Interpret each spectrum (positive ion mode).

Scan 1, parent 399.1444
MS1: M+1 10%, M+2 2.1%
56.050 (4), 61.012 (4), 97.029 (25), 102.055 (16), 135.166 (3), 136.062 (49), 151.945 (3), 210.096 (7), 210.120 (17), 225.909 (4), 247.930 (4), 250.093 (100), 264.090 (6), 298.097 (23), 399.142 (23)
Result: Neutral formula C15H22N6O5S ([M+H]+); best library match S-adenosyl-L-methionine, SMILES C[S+](CCC(N)C(=O)[O-])CC1OC(n2cnc3c(N)ncnc32)C(O)C1O. (Nucleosides, nucleotides, and analogues > 5-deoxyribonucleosides). Eluted at 12.4 min.
Peak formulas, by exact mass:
  399.142 C15H23N6O5S+ precursor
  298.097 C11H16N5O3S+ (loss of C4H7NO2)
  264.090 C10H18NO5S+ from *C1OC(C[S+](C)CCC(N)C(=O)[O-])C(O)C1O
  250.093 C10H12N5O3+ from *CC1OC(n2cnc3c(N)ncnc32)C(O)C1O
  102.055 C4H8NO2+
  97.029 C5H5O2+
  61.012 C2H5S+
  56.050 C3H6N+

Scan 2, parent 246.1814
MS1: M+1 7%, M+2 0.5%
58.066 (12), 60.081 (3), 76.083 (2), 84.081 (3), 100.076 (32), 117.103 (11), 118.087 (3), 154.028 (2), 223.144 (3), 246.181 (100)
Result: Composition C11H24N3O3+; not identified further. Class: Carboxylic acids and derivatives. Estimated probability 1.00. Eluted at 18.4 min.
Candidates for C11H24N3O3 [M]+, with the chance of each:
  C[N+](C)(C)CC(=O)NCCCCC(N)C(=O)O (22%)
  C[N+](C)(C)CC(=O)NC(CCCCN)C(=O)O (in silico) (12%)
  other (66%)
Peak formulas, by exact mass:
  246.181 C11H24N3O3+ precursor
  118.087 C5H12NO2+ (loss of C6H12N2O)
  117.103 C5H13N2O+ (loss of C6H11NO2)
  100.076 C5H10NO+ (loss of C6H14N2O2)
  84.081 C5H10N+ (loss of C6H14N2O3)
  60.081 C3H10N+ (loss of C8H14N2O3)
  58.066 C3H8N+ (loss of C8H16N2O3)

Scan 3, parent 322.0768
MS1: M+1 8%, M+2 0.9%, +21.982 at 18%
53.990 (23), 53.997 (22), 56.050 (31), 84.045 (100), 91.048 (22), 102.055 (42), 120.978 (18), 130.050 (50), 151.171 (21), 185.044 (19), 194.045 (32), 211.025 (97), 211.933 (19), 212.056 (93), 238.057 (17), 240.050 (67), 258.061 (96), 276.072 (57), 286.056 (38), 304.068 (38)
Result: Ion C11H16NO10+, likely [M+H]+ of C11H15NO10; structure open. Class: Carboxylic acids and derivatives. Estimated probability 0.93. Eluted at 17.1 min.
Candidates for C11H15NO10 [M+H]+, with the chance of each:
  O=C(O)CCC(NC(=O)CC(O)(CC(=O)O)C(=O)O)C(=O)O (37%)
  O=C(O)CCC(NC(=O)C(O)(CC(=O)O)CC(=O)O)C(=O)O (11%)
  NC(CCC(=O)O)C(=O)OC(CC(=O)O)(CC(=O)O)C(=O)O (6%)
  other (46%)
Peak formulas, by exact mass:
  304.068 C11H14NO9+ (loss of H2O)
  286.056 C11H12NO8+ (loss of 2 H2O)
  276.072 C10H14NO8+ (loss of CH2O2)
  258.061 C10H12NO7+ (loss of CH2O2 + H2O)
  240.050 C10H10NO6+ (loss of CH6O4)
  238.057 C7H12NO8+ (loss of C4H4O2)
  212.056 C9H10NO5+ (loss of C2H6O5)
  211.025 C9H7O6+ (loss of C2H9NO4)
  194.045 C9H8NO4+ (loss of C2H8O6)
  130.050 C5H8NO3+ (loss of C6H8O7)
  120.978 C2HO6+
  102.055 C4H8NO2+
  84.045 C4H6NO+
  56.050 C3H6N+
  53.997 C2NO+

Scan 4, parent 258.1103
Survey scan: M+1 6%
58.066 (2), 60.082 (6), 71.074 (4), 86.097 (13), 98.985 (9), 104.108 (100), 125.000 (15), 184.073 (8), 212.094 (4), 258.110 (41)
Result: Unassigned. Eluted at 10.6 min.

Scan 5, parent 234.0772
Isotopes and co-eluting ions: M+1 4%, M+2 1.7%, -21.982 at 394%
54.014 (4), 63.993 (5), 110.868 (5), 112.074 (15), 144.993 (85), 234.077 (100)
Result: Composition C7H17NNaO4S+; not identified further. Another ion of the same compound would help confirm this. Estimated probability 0.98. Eluted at 13.3 min.
Peak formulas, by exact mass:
  234.077 C7H17NNaO4S+ precursor
  144.993 C3H6NaO3S+ (loss of C4H11NO)
  112.074 C4H11NNaO+ (loss of C3H6O3S)

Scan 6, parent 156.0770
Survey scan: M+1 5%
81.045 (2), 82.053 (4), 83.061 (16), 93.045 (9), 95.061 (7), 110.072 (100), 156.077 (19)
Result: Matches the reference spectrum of histidine. Formula C6H9N3O2, ion [M+H]+, structure NC(Cc1cnc[nH]1)C(=O)O. (Organic acids and derivatives / Carboxylic acids and derivatives). Eluted at 12.8 min.
Peak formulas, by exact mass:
  156.077 C6H10N3O2+ precursor
  110.072 C5H8N3+ histidine immonium
  95.061 C5H7N2+ (loss of CH3NO2)
  93.045 C5H5N2+ (loss of CH5NO2)
  83.061 C4H7N2+ from *Cc1cnc[nH]1
  81.045 C4H5N2+ from *Cc1cnc[nH]1

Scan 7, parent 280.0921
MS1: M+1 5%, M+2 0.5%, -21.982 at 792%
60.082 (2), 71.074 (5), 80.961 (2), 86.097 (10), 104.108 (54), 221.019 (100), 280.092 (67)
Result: C8H20NO6P, seen as [M+Na]+; assigned to Glycero-3-phosphocholine, C[N+](C)(C)CCOP(=O)([O-])OCC(O)CO. Class: Glycerophospholipids. Estimated probability 0.98. Eluted at 10.7 min.
Candidates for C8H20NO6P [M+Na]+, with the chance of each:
  Glycero-3-phosphocholine, C[N+](C)(C)CCOP(=O)([O-])OCC(O)CO (98%)
  other (2%)
Peak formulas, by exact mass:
  280.092 C8H20NNaO6P+ precursor
  221.019 C5H11NaO6P+ from *CCOP(=O)([O-])OCC(O)CO
  104.108 C5H14NO+ choline
  86.097 C5H12N+ (loss of C3H8NaO6P)

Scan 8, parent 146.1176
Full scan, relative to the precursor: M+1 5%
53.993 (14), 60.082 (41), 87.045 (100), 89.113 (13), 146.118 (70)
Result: Composition C7H16NO2+; not identified further. Estimated probability 1.00. Eluted at 9.7 min.
Peak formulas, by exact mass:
  146.118 C7H16NO2+ precursor
  87.045 C4H7O2+ (loss of C3H9N)
  60.082 C3H10N+ (loss of C4H6O2)

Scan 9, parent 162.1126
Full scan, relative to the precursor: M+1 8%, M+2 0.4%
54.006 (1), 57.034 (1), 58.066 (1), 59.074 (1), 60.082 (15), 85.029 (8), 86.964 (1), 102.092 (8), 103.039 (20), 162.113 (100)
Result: Composition C7H16NO3+; not identified further. Estimated probability 1.00. Eluted at 9.7 min.
Peak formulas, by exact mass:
  162.113 C7H16NO3+ precursor
  103.039 C4H7O3+ (loss of C3H9N)
  102.092 C5H12NO+ (loss of C2H4O2)
  85.029 C4H5O2+ (loss of C3H11NO)
  60.082 C3H10N+ (loss of C4H6O3)
  58.066 C3H8N+ (loss of C4H8O3)
  57.034 C3H5O+ (loss of C4H11NO2)

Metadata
Organism or sample type: Homo sapiens
Mass spectrometer: Thermo Q Exactive HF hybrid Orbitrap
Run details: treatment: vehicle (PBS); material: cultured PDAC cells; chromatography: HILIC; WatersTM CSH-C18 (2.1 x100 mm, 1.7 μm)
Dataset: Targeting Pancreatic Cancer Metabolic Dependencies through Glutamine Antagonism (Lipidomics-human)
Repository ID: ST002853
